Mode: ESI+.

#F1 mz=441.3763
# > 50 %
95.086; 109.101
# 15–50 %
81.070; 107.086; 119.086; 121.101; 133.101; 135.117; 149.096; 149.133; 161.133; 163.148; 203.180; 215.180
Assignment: Composition C30H49O2+; not identified further. Confidence 1.00. Observed at 4.4 min.
Peak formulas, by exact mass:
215.180 C16H23+
203.180 C15H23+
163.148 C12H19+
161.133 C12H17+
149.133 C11H17+
149.096 C10H13O+
135.117 C10H15+
133.101 C10H13+
121.101 C9H13+
119.086 C9H11+
109.101 C8H13+
107.086 C8H11+
95.086 C7H11+
81.070 C6H9+

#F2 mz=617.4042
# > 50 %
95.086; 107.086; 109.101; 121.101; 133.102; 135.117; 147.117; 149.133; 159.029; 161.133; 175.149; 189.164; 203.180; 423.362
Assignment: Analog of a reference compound (CC(=O)OCC1(C)C(OC(C)=O)CCC2(C)CC3CCC4C(=CC(=O)C5C(C)(C)C(OC(C)=O)CCC45C)CC3(C)CC21); mass difference +18.0106, +H2O. That gives C36H57O8+. Suggests water added: a hydrated form, or a less dehydrated ion of the same compound. Observed at 4.4 min.
Peak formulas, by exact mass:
423.362 C30H47O+
203.180 C15H23+
189.164 C14H21+
175.149 C13H19+
161.133 C12H17+
159.029 C6H7O5+
149.133 C11H17+
147.117 C11H15+
135.117 C10H15+
133.102 C10H13+
121.101 C9H13+
109.101 C8H13+
107.086 C8H11+
95.086 C7H11+

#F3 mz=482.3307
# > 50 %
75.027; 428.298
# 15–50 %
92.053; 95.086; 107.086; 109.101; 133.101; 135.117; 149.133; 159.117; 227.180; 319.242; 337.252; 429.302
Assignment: Ion C27H48NO4S+, likely [M+H]+ of C27H47NO4S; structure open. Confidence 0.93. Observed at 4.5 min.
Peak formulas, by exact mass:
428.298 C27H42NOS+
337.252 C24H33O+
319.242 C24H31+
227.180 C17H23+
159.117 C12H15+
149.133 C11H17+
135.117 C10H15+
133.101 C10H13+
109.101 C8H13+
107.086 C8H11+
95.086 C7H11+
92.053 C3H10NS+
75.027 C3H7S+
Ranked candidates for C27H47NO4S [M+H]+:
CSCCNC(=O)CCC(C)C1CCC2C3C(O)CC4CC(O)CCC4(C)C3CC(O)C12C: 0.45
CSCCNC(=O)CCC(C)C1CCC2C3C(O)C(O)C4CC(O)CCC4(C)C3CCC12C: 0.14
CSCCNC(=O)CCC(C)C1C(O)CC2C3C(O)CC4CC(O)CCC4(C)C3CCC21C (in silico): 0.03
none of these: 0.38

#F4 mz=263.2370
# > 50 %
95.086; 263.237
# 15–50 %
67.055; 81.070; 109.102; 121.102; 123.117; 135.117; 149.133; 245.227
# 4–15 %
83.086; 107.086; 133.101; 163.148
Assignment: Composition C18H31O+; not identified further. Confidence 1.00. Observed at 4.5 min.
Peak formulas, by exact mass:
263.237 C18H31O+ precursor
245.227 C18H29+
163.148 C12H19+
149.133 C11H17+
135.117 C10H15+
133.101 C10H13+
123.117 C9H15+
121.102 C9H13+
109.102 C8H13+
107.086 C8H11+
95.086 C7H11+
83.086 C6H11+
81.070 C6H9+
67.055 C5H7+

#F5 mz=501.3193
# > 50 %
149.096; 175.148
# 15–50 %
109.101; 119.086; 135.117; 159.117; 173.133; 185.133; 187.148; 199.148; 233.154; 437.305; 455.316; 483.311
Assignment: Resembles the [M+H]+ spectrum of ilexgeninA (CC1CCC2(C(=O)O)CCC3(C)C(=CCC4C5(C)CCC(O)C(C)(C(=O)O)C5CCC43C)C2C1(C)O, m/z 503.3367); the precursor differs by -H2. Ion C30H45O6+, neutral C30H44O6. The formula is firmer than the structure. Observed at 4.7 min.
Peak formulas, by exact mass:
483.311 C30H43O5+
437.305 C29H41O3+
199.148 C15H19+
187.148 C14H19+
185.133 C14H17+
175.148 C13H19+
173.133 C13H17+
159.117 C12H15+
135.117 C10H15+
119.086 C9H11+
109.101 C8H13+

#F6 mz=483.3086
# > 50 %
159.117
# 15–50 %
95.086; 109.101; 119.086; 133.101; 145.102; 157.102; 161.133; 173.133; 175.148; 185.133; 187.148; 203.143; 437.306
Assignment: Composition C30H43O5+; not identified further. Confidence 0.99. Co-elutes with F5, which gives this ion as a fragment: possibly formed in the source. Observed at 4.7 min.
Peak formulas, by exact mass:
437.306 C29H41O3+
203.143 C14H19O+
187.148 C14H19+
185.133 C14H17+
175.148 C13H19+
173.133 C13H17+
161.133 C12H17+
159.117 C12H15+
157.102 C12H13+
145.102 C11H13+
133.101 C10H13+
119.086 C9H11+
109.101 C8H13+
95.086 C7H11+

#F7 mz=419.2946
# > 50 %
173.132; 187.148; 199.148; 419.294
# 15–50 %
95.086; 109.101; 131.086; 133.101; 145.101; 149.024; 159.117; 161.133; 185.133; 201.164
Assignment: Composition C29H39O2+; not identified further. Confidence 0.91. Observed at 4.7 min.
Peak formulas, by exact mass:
419.294 C29H39O2+ precursor
201.164 C15H21+
199.148 C15H19+
187.148 C14H19+
185.133 C14H17+
173.132 C13H17+
161.133 C12H17+
159.117 C12H15+
145.101 C11H13+
133.101 C10H13+
131.086 C10H11+
109.101 C8H13+
95.086 C7H11+

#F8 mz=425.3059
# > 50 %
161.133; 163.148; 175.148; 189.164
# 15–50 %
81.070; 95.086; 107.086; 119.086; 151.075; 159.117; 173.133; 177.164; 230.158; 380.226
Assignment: Ion C28H41O3+, likely [M+H]+ of C28H40O3; structure open. Confidence 0.85. Observed at 4.7 min.
Peak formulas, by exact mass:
189.164 C14H21+
177.164 C13H21+
175.148 C13H19+
173.133 C13H17+
163.148 C12H19+
161.133 C12H17+
159.117 C12H15+
151.075 C9H11O2+
119.086 C9H11+
107.086 C8H11+
95.086 C7H11+
81.070 C6H9+

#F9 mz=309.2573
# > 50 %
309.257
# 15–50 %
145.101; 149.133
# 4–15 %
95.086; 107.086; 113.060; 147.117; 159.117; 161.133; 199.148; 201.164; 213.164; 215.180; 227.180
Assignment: Composition C23H33+; not identified further. May be an in-source fragment. Confidence 0.94. Observed at 4.8 min.
Peak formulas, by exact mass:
309.257 C23H33+ precursor
227.180 C17H23+
215.180 C16H23+
213.164 C16H21+
201.164 C15H21+
199.148 C15H19+
161.133 C12H17+
159.117 C12H15+
149.133 C11H17+
147.117 C11H15+
145.101 C11H13+
107.086 C8H11+
95.086 C7H11+

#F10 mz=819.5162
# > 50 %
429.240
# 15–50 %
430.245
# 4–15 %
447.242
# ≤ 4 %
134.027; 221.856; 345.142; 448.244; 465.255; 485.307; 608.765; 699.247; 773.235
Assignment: Composition C48H76KO8+; not identified further. This ion alone may not settle the call. Confidence 0.91. Observed at 4.8 min.
Peak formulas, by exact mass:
429.240 C24H38KO4+

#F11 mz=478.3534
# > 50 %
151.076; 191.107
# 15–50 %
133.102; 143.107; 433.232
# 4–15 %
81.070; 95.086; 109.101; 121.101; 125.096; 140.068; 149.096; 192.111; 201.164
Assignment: Ion C28H48NO5+, likely [M+NH4]+ of C28H44O5; structure open. Likely class: Prenol lipids. Confidence 0.97. Observed at 4.8 min.
Peak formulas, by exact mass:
201.164 C15H21+
191.107 C12H15O2+
151.076 C9H11O2+
149.096 C10H13O+
143.107 C8H15O2+
133.102 C10H13+
125.096 C8H13O+
121.101 C9H13+
109.101 C8H13+
95.086 C7H11+
81.070 C6H9+

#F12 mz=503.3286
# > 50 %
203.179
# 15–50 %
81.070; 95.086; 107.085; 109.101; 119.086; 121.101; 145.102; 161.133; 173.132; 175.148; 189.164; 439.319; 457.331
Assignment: C31H48ClO3+ fits the precursor and fragments; [M+H]+ of C31H47ClO3. Structure not assigned. Observed at 4.9 min.
Peak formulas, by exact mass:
439.319 C29H43O3+
203.179 C15H23+
189.164 C14H21+
175.148 C13H19+
173.132 C13H17+
161.133 C12H17+
145.102 C11H13+
121.101 C9H13+
119.086 C9H11+
109.101 C8H13+
107.085 C8H11+
95.086 C7H11+
81.070 C6H9+

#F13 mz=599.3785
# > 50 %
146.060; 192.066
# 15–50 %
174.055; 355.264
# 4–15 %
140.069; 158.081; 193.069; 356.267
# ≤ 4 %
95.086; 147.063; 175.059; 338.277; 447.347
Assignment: Not annotated. Observed at 5.0 min.

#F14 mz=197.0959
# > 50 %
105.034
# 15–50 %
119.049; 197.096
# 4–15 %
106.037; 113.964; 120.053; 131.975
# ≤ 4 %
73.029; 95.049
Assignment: Ion C14H13O+, likely [M+H]+ of C14H12O; structure open. Confidence 0.95. Observed at 5.0 min.
Peak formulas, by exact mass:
197.096 C14H13O+ precursor
119.049 C8H7O+
105.034 C7H5O+
Ranked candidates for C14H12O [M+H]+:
4-Methylbenzophenone, Cc1ccc(C(=O)c2ccccc2)cc1: 0.48
(3-methylphenyl)-phenylmethanone, Cc1cccc(C(=O)c2ccccc2)c1: 0.05
(6-methylidenecyclohexa-2,4-dien-1-ylidene)-phenylmethanol, C=c1ccccc1=C(O)c1ccccc1: 0.03
none of these: 0.44

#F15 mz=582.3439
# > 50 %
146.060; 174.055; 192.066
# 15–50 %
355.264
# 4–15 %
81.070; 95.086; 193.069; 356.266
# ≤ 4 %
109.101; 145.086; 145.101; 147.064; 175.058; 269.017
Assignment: Ion C34H48NO7+, likely [M+H]+ of C34H47NO7; structure open. Confidence 0.95. Observed at 5.0 min.
Peak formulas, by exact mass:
355.264 C24H35O2+
192.066 C10H10NO3+
174.055 C10H8NO2+
146.060 C9H8NO+
95.086 C7H11+
81.070 C6H9+
Ranked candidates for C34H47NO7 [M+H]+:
CC(CCC(=O)O)C1CCC2C3C(O)CC4CC(OC(=O)CC5C(=O)Nc6ccccc65)CCC4(C)C3CC(O)C12C (in silico): 0.17
none of these: 0.83

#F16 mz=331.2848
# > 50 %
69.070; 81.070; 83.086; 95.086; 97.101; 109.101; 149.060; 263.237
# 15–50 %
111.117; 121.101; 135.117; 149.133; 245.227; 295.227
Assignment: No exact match. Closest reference: Nephromopsic acid, CCCCCCCCCCCCCC1OC(=O)C(C)C1C(=O)O ([M+CH3OH+H]+ 359.2792), shifted by -27.9949 (-CO). So [M+CH3OH+H]+ of C18H34O3. The formula is firmer than the structure. Observed at 5.1 min.
Peak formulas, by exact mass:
263.237 C18H31O+
245.227 C18H29+
149.133 C11H17+
135.117 C10H15+
121.101 C9H13+
111.117 C8H15+
109.101 C8H13+
97.101 C7H13+
95.086 C7H11+
83.086 C6H11+
81.070 C6H9+
69.070 C5H9+

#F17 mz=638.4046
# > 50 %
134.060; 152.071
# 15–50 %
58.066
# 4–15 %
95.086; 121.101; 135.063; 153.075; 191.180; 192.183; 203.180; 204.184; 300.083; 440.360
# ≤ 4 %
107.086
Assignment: Ion C38H56NO7+, likely [M+H]+ of C38H55NO7; structure open. Confidence 0.92. Observed at 5.1 min.
Peak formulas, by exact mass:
203.180 C15H23+
191.180 C14H23+
152.071 C8H10NO2+
134.060 C8H8NO+
121.101 C9H13+
95.086 C7H11+
58.066 C3H8N+
Ranked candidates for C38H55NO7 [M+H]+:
CNc1ccccc1C(=O)OC1CC2(C)C(O)CC3(C)C(C(=O)CC4C5(C)CCC(O)C(C)(CO)C5CCC43C)C2CC1(C)C=O: 0.44
CNc1ccccc1C(=O)OC1CC2(C)C(O)CC3(C)C4(C)CCC5C(C)(CO)C(O)CCC5(C)C4CC4OC43C2CC1(C)C=O: 0.18
none of these: 0.38

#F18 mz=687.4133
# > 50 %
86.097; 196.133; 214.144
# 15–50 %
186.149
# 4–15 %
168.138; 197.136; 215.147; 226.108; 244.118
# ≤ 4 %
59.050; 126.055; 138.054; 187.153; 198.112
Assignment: Ion C33H59N4O11+, likely [M+NH4]+ of C33H55N3O11; structure open. Confidence 0.93. Observed at 5.1 min.
Peak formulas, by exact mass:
244.118 C11H18NO5+
226.108 C11H16NO4+
214.144 C11H20NO3+
196.133 C11H18NO2+
186.149 C10H20NO2+
168.138 C10H18NO+
86.097 C5H12N+
Ranked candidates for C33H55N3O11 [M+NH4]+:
CC(C)C1OC(=O)C(C(C)C)N(C)C(=O)C(C(C)C)OC(=O)C(C(C)C(=O)O)N(C)C(=O)C(C(C)C)OC(=O)C(C(C)C)N(C)C1=O (in silico): 0.20
CC(C)C1OC(=O)C(C(C)C)N(C)C(=O)C(C(C)C)OC(=O)C(C(C)C)N(C)C(=O)C(C(C)C(=O)O)OC(=O)C(C(C)C)N(C)C1=O (in silico): 0.03
none of these: 0.77

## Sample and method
Species: Mus musculus
Mass spectrometer: QExactive
Time: 2 weeks
Material: feces
Strain: DBA/2J
Title: Mouse Paroxetine administration
MassIVE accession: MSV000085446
